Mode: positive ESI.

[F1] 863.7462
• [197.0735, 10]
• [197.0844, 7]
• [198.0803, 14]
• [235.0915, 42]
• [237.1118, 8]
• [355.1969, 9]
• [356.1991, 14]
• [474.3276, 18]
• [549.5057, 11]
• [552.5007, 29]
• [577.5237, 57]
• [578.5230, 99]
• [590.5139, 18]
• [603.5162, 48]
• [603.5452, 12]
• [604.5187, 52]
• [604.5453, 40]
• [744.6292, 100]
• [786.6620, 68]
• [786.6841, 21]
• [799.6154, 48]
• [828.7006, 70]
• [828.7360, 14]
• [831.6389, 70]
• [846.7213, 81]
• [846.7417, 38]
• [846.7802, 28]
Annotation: Unknown. Elutes at 575 s.

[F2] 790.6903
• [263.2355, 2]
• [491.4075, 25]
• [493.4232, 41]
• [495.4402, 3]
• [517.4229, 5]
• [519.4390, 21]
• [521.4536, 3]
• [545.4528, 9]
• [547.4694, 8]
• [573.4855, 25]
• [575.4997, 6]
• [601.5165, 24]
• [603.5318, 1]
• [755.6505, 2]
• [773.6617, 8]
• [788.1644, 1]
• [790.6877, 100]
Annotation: triacylglycerol; TG 46:3; C49H88O6; [M+NH4]+. Only the total of carbons and double bonds is known. Elutes at 579 s.
Assigned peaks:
790.6877: C49H92NO6+ (precursor)
773.6617: C49H89O6+ (NH3 lost)
601.5165: C39H69O4+ (C10H23NO2 lost)
575.4997: C37H67O4+
573.4855: C37H65O4+
547.4694: C35H63O4+
545.4528: C35H61O4+
521.4536: C33H61O4+
519.4390: C33H59O4+
517.4229: C33H57O4+
495.4402: C31H59O4+
493.4232: C31H57O4+
491.4075: C31H55O4+

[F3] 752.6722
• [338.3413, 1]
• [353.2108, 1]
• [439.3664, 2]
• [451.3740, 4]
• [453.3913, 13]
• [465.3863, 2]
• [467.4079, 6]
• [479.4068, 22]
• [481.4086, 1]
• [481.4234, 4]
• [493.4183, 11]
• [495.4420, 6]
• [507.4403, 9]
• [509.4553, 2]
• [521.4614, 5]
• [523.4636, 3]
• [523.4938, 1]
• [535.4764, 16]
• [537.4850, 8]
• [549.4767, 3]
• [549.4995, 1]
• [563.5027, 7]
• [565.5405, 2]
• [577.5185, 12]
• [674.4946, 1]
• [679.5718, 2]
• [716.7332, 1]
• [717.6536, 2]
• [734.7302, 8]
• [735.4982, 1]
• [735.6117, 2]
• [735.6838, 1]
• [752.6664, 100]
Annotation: Lipid: TG 43:1 (C46H86O6, [M+NH4]+). Only the total of carbons and double bonds is known. Elutes at 584 s.
Assigned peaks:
752.6664: C46H90NO6+ (precursor)
577.5185: C37H69O4+ (C9H21NO2 lost)
563.5027: C36H67O4+ (C10H23NO2 lost)
537.4850: C34H65O4+
509.4553: C32H61O4+
507.4403: C32H59O4+
481.4234: C30H57O4+
479.4068: C30H55O4+
467.4079: C29H55O4+
453.3913: C28H53O4+
338.3413: C22H44NO+

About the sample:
Organism: Homo sapiens
Sample metadata: material: plasma
Project: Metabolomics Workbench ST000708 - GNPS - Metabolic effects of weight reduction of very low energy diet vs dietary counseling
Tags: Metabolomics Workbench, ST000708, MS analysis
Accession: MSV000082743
